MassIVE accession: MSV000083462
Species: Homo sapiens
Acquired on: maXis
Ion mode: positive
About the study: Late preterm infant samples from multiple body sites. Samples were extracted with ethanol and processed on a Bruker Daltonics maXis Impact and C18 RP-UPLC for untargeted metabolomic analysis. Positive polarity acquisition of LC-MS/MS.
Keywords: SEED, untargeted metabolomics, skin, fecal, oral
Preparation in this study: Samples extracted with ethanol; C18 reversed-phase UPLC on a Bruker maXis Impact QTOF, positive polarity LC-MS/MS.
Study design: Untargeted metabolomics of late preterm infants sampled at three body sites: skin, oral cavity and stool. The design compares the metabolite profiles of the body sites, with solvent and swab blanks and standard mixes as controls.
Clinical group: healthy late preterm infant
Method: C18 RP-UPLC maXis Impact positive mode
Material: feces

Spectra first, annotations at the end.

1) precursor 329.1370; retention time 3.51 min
105.034 12 C7H5O+
141.069 8 C11H9+
149.059 49 C9H9O2+
155.085 7 C12H11+
165.068 7
181.063 7
183.079 15
197.058 7
198.065 6
199.074 29
202.077 8
209.094 7
211.074 100 C14H11O2+
212.077 14
219.080 15 C16H11O+
220.086 7
221.095 6 C16H13O+
223.075 13 C15H11O2+
225.054 44 C14H9O3+
225.090 9 C15H13O2+
226.059 7
231.079 7 C17H11O+ (C2H10O4 lost)
237.090 47 C16H13O2+ (C3H8O3 lost)
241.085 75 C15H13O3+ (C4H8O2 lost)
242.087 9
243.064 9 C14H11O4+ (C5H10O lost)
245.095 15 C18H13O+ (CH8O4 lost)
249.088 10
251.070 7 C16H11O3+ (C3H10O2 lost)
263.104 16
267.101 17 C17H15O3+ (C2H6O2 lost)
273.090 7
275.107 6 C19H15O2+ (3 H2O lost)
291.101 17
293.116 23 C19H17O3+ (2 H2O lost)
311.125 7
2) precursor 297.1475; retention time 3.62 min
155.085 6 C12H11+
165.069 8 C13H9+
181.064 10 C13H9O+
183.079 17
191.085 15 C15H11+
194.072 8
195.079 13
199.075 18 C13H11O2+ (C6H10O lost)
205.064 9
205.100 10 C16H13+ (C3H8O3 lost)
207.079 9 C15H11O+ (C4H10O2 lost)
209.095 17
210.066 9
211.074 75 C14H11O2+ (C5H10O lost)
212.078 10
219.080 35 C16H11O+ (C3H10O2 lost)
220.086 12
221.095 11 C16H13O+ (C3H8O2 lost)
223.075 34 C15H11O2+ (C4H10O lost)
223.111 17 C16H15O+ (C3H6O2 lost)
224.079 6
225.090 13 C15H13O2+ (C4H8O lost)
232.086 6
233.095 25 C17H13O+ (C2H8O2 lost)
233.132 7 C18H17+ (CH2O2 + H2O lost)
236.082 7
237.090 100 C16H13O2+ (C3H8O lost)
238.095 22
239.103 6
246.103 6
250.098 10
251.105 13 C17H15O2+ (C2H6O lost)
251.143 6 C18H19O+ (CH2O2 lost)
261.126 27 C19H17O+ (2 H2O lost)
262.130 5
279.137 25 C19H19O2+ (H2O lost)
3) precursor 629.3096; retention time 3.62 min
211.075 10 C14H11O2+
223.074 7 C15H11O2+
223.111 4 C16H15O+
225.090 3
237.090 21 C16H13O2+
238.094 5
251.106 8 C17H15O2+
251.142 4
261.126 18 C19H17O+
262.129 3
279.137 100 C19H19O2+
280.141 21
297.148 44 C19H21O3+
298.151 9
4) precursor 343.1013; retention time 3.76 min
95.048 6 C6H7O+
105.034 94 C7H5O+
105.071 5 C8H9+
106.036 7
107.045 3
109.063 3
111.079 3
123.045 4
131.048 6
131.086 3
133.064 4
135.080 3
137.059 33 C8H9O2+
140.048 18
145.065 3
149.061 5 C9H9O2+
153.049 3
155.067 5
163.075 80 C10H11O2+
164.079 8
173.117 4
181.049 100 C9H9O4+
182.053 7
211.076 4
237.090 31
247.082 4
267.053 3
279.101 10
297.111 13
5) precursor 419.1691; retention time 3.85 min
123.043 16 C7H7O2+
144.058 9
149.059 12 C9H9O2+
151.039 13 C8H7O3+
155.070 10 C8H11O3+
156.056 11
159.080 28 C11H11O+
167.070 29 C9H11O3+
170.070 16
171.079 10
173.057 14
181.050 24 C9H9O4+
183.065 59 C9H11O4+
187.074 34
191.069 18 C11H11O3+
198.068 7
199.073 7
202.061 18
203.069 16 C12H11O3+
204.078 10
205.085 11 C12H13O3+
216.077 29
217.084 88
218.091 44
219.100 61
220.104 12
231.101 100 C14H15O3+
232.105 21
247.091 12
249.108 14
305.081 8 C19H13O4+
309.112 8 C19H17O4+
337.107 13 C20H17O5+ (C2H10O3 lost)
369.131 10 C21H21O6+ (CH6O2 lost)
401.157 39 C22H25O7+ (H2O lost)
402.164 7
6) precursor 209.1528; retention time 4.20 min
77.041 3
95.050 12 C6H7O+
105.034 100 C7H5O+
105.070 6 C8H9+
106.037 3
121.101 3
149.059 49
151.113 24 C10H15O+ (C3H6O lost)
7) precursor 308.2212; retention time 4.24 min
122.059 5 C7H8NO+
123.067 3
136.076 7 C8H10NO+
179.130 11
192.138 5 C12H18NO+
262.215 12 C17H28NO+ (CH2O2 lost)
290.211 73 C18H28NO2+ (H2O lost)
291.215 12
308.221 100 precursor
8) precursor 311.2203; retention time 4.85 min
79.056 8
81.072 8
85.066 4
91.057 7
93.071 6 C7H9+
95.050 5 C6H7O+
95.088 11
105.034 47 C7H5O+
105.072 9
107.049 6 C7H7O+
107.085 12 C8H11+
109.103 10 C8H13+
117.071 4 C9H9+
119.087 9 C9H11+
121.104 4
123.079 10
125.061 5 C7H9O2+
125.097 9 C8H13O+
133.101 9 C10H13+
135.080 4
135.120 4
137.097 4 C9H13O+
145.102 4 C11H13+
147.117 8 C11H15+
149.060 100 C9H9O2+
149.093 5
151.112 10 C10H15O+
155.109 4
158.155 4
159.115 8
163.113 5 C11H15O+
177.123 3
185.113 4
291.241 8
309.206 7
309.253 8
9) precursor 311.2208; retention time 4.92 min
81.070 5 C6H9+
91.055 5 C7H7+
93.072 5
95.050 7 C6H7O+
95.085 11 C7H11+
97.065 6 C6H9O+
105.034 36 C7H5O+
107.049 7 C7H7O+
107.085 15 C8H11+
109.065 5 C7H9O+
109.102 4 C8H13+
111.044 6 C6H7O2+
111.081 4 C7H11O+
119.085 6 C9H11+
121.101 9 C9H13+
123.079 5
125.096 11 C8H13O+
131.086 6 C10H11+
133.101 12 C10H13+
135.119 6
137.097 7 C9H13O+
139.111 5 C9H15O+
143.088 5
145.103 6
147.118 11 C11H15+
149.059 100 C9H9O2+
149.094 6
149.132 5 C11H17+
151.110 9
155.103 4
163.113 13 C11H15O+
165.092 5 C10H13O2+
165.129 7
177.123 5
193.124 5 C12H17O2+
293.208 10
10) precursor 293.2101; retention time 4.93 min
79.056 10
81.071 18 C6H9+
83.050 9 C5H7O+
91.056 21
93.071 16 C7H9+
95.049 38 C6H7O+
95.086 13 C7H11+
97.065 9 C6H9O+
97.103 9
105.070 24 C8H9+
107.049 90 C7H7O+
107.086 22 C8H11+
109.064 7 C7H9O+
111.079 10
119.086 20 C9H11+
121.065 12 C8H9O+
121.101 10 C9H13+
131.087 10 C10H11+
133.103 11
135.118 15 C10H15+
145.101 20 C11H13+
147.081 9 C10H11O+
147.116 15 C11H15+
149.095 18
151.109 16
157.101 8 C12H13+
159.117 8 C12H15+
161.096 6 C11H13O+
163.111 23 C11H15O+
165.127 10 C11H17O+
195.180 6
209.097 10
215.020 10
275.198 9
277.216 6
293.210 100 precursor
11) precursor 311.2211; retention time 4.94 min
67.055 9 C5H7+
81.071 18 C6H9+
91.055 15 C7H7+
93.071 19 C7H9+
95.050 12 C6H7O+
95.086 27 C7H11+
97.102 16 C7H13+
105.034 55 C7H5O+
105.069 9 C8H9+
107.050 11 C7H7O+
107.086 18 C8H11+
109.064 10 C7H9O+
109.102 25 C8H13+
111.079 9
119.086 11 C9H11+
121.101 15 C9H13+
123.117 9 C9H15+
125.096 15 C8H13O+
131.086 10 C10H11+
133.102 11 C10H13+
135.079 9
135.116 9
137.096 9 C9H13O+
139.111 27
147.116 12 C11H15+
149.059 100 C9H9O2+
149.096 13 C10H13O+
151.112 20 C10H15O+
155.107 24 C9H15O2+
159.117 10 C12H15+
163.111 15 C11H15O+
165.127 12 C11H17O+
173.120 9
193.119 11
275.198 13
293.210 34 C18H29O3+ (H2O lost)
12) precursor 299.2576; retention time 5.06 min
67.057 8
69.071 7 C5H9+
79.055 21 C6H7+
81.071 100 C6H9+
82.075 8
83.049 6 C5H7O+
91.055 9 C7H7+
93.071 22 C7H9+
95.048 6 C6H7O+
95.086 30 C7H11+
96.053 6
97.065 7 C6H9O+
97.102 12 C7H13+
105.040 6
105.071 6 C8H9+
107.085 19 C8H11+
109.066 8
109.099 10
119.083 9
121.101 15 C9H13+
123.083 6
123.117 91 C9H15+
124.118 8
125.098 8 C8H13O+
133.101 14 C10H13+
135.117 8 C10H15+
139.114 11
141.127 18 C9H17O+
147.119 16
151.112 11 C10H15O+
159.137 20 C9H19O2+
165.128 12
211.073 25
212.081 6
215.025 6
225.092 6
13) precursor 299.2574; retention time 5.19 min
67.056 10
71.052 4
79.056 5
81.071 30 C6H9+
83.051 12
85.030 4 C4H5O2+
91.055 6 C7H7+
93.071 19 C7H9+
95.086 30 C7H11+
96.091 6
97.065 16 C6H9O+
97.103 7 C7H13+
99.082 14 C6H11O+
105.038 8
105.072 6
107.049 31 C7H7O+
107.085 22 C8H11+
109.100 25 C8H13+
111.079 4
119.085 5 C9H11+
121.102 13 C9H13+
123.116 7 C9H15+
125.096 5 C8H13O+
127.112 39 C8H15O+
133.101 12 C10H13+
135.117 7 C10H15+
137.133 6 C10H17+
141.127 100 C9H17O+
142.131 6
147.117 4
149.132 17 C11H17+
161.131 6
163.074 4
167.144 37 C11H19O+
168.144 5
263.236 6 C18H31O+ (2 H2O lost)
14) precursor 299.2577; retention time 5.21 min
67.057 13
69.071 6 C5H9+
71.051 4
71.087 8 C5H11+
79.056 8 C6H7+
81.071 22
83.050 21 C5H7O+
83.087 10 C6H11+
85.065 5 C5H9O+
91.055 9 C7H7+
93.071 18 C7H9+
95.051 4
95.086 28 C7H11+
97.065 16 C6H9O+
97.101 8 C7H13+
99.081 16 C6H11O+
105.034 6
105.070 7 C8H9+
107.050 9 C7H7O+
107.085 24 C8H11+
109.101 32 C8H13+
111.082 5
119.085 5 C9H11+
121.102 11 C9H13+
123.114 7
127.112 30 C8H15O+
133.101 5 C10H13+
135.118 6 C10H15+
139.112 6 C9H15O+
141.128 100 C9H17O+
142.131 12
147.117 8 C11H15+
149.132 16 C11H17+
163.147 4 C12H19+
167.143 37 C11H19O+
169.122 4 C10H17O2+
15) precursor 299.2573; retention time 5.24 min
67.055 17 C5H7+
69.071 6 C5H9+
71.088 11
79.055 16 C6H7+
81.071 68 C6H9+
83.050 27 C5H7O+
83.086 9 C6H11+
85.065 7 C5H9O+
91.056 10
93.070 35 C7H9+
95.086 99 C7H11+
97.064 15 C6H9O+
97.102 12 C7H13+
99.081 16 C6H11O+
105.071 12 C8H9+
107.050 12 C7H7O+
107.086 49 C8H11+
109.102 62 C8H13+
110.103 7
121.103 33 C9H13+
123.119 17
127.111 24 C8H15O+
131.085 6 C10H11+
133.101 12 C10H13+
135.117 35 C10H15+
137.132 6 C10H17+
141.128 100 C9H17O+
142.128 8
143.085 6
147.116 9 C11H15+
149.133 35 C11H17+
151.147 7
163.148 8 C12H19+
167.143 46 C11H19O+
169.121 10
175.149 7
16) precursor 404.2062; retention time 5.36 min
69.036 3
83.052 5
91.056 4
93.070 19 C7H9+
94.073 3
103.054 4
105.070 100 C8H9+
106.073 5
111.044 7 C6H7O2+
119.052 4
121.065 81 C8H9O+
122.068 7
129.054 13 C6H9O3+
147.066 5 C6H11O4+
163.074 4
17) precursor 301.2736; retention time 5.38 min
67.056 11 C5H7+
69.073 4
79.056 13
81.071 61 C6H9+
83.083 4
91.054 6 C7H7+
93.071 31 C7H9+
95.049 4 C6H7O+
95.086 100 C7H11+
96.089 11
97.066 4
97.101 5 C7H13+
99.081 9 C6H11O+
105.042 5
105.071 5 C8H9+
107.086 30 C8H11+
109.102 59 C8H13+
110.104 5
119.086 4
121.101 25 C9H13+
122.105 4
123.117 21 C9H15+
135.117 29 C10H15+
137.134 16 C10H17+
141.127 8 C9H17O+
149.131 13
150.136 5
151.148 4
163.149 12 C12H19+
167.142 5
177.161 7
195.176 3
205.196 3
240.233 11
263.237 4
265.252 7 C18H33O+ (2 H2O lost)
18) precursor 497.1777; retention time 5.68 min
149.059 1
157.082 1
233.078 29 C11H14NaO4+
234.082 5
261.109 2 C13H18NaO4+
305.100 2 C14H18NaO6+
381.095 28 C19H18NaO7+
382.097 7
383.098 1
495.308 1
497.178 100 precursor

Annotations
1 (329.1370): Ion C19H21O5+, likely [M+H]+ of C19H20O5; structure open.
Chance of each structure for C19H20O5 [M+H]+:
O=C1CCc2ccc(O)c(c2)-c2cc(ccc2O)CC(O)C(O)C1: 0.12
Casuarinondiol, O=C1CCC(O)Cc2ccc(O)c(c2)-c2cc(ccc2O)CC1O: 0.08
O=C1CCc2ccc(O)c(c2)-c2cc(ccc2O)CC(O)CC1O: 0.06
not listed: 0.74
2 (297.1475): Ion C19H21O3+, likely [M+H]+ of C19H20O3; structure open. (p = 0.93)
3 (629.3096): The ion is C38H45O8+. (p = 0.99)
4 (343.1013): The ion is C15H19O9+.
5 (419.1691): Ion C22H27O8+, likely [M+H]+ of C22H26O8; structure open.
Chance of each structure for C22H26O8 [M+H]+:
syringaresinol, COc1cc(C2OCC3C(c4cc(OC)c(O)c(OC)c4)OCC23)cc(OC)c1O: 0.30
COc1cc2c(c(OC)c1O)C1c3c(cc(OC)c(O)c3OC)OCC(C2)C1CO: 0.08
COc1cc2c(c(OC)c1O)OCC1Cc3cc(OC)c(O)c(OC)c3C2C1CO: 0.04
not listed: 0.58
6 (209.1528): The ion is C13H21O2+.
7 (308.2212): Ion C18H30NO3+, likely [M+H]+ of C18H29NO3; structure open.
8 (311.2203): The ion is C18H31O4+. (p = 0.99)
9 (311.2208): The ion is C18H31O4+. (p = 0.99)
10 (293.2101): The ion is C18H29O3+.
11 (311.2211): The ion is C18H31O4+.
12 (299.2576): The ion is C18H35O3+.
Chance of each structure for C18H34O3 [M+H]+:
9-(9-hydroxynon-1-enoxy)non-8-en-1-ol, OCCCCCCCC=COC=CCCCCCCCO: 0.07
7-methyloctanoyl 7-methyloctanoate, CC(C)CCCCCC(=O)OC(=O)CCCCCC(C)C: 0.05
not listed: 0.88
13 (299.2574): The ion is C18H35O3+. (p = 0.99)
14 (299.2577): The ion is C18H35O3+. (p = 0.99)
15 (299.2573): Level 3: related to FA 18:3;O, with +H4 (+4.0313 Da). So [M+H]+ of C18H34O3. Treat the relationship as a lead only.
16 (404.2062): The ion is C22H30NO6+.
17 (301.2736): Ion C18H37O3+, likely [M+H]+ of C18H36O3; structure open. (p = 0.91)
18 (497.1777): Ion C25H30NaO9+, likely [M+Na]+ of C25H30O9; structure open. Class: Benzene and substituted derivatives. (p = 0.92)
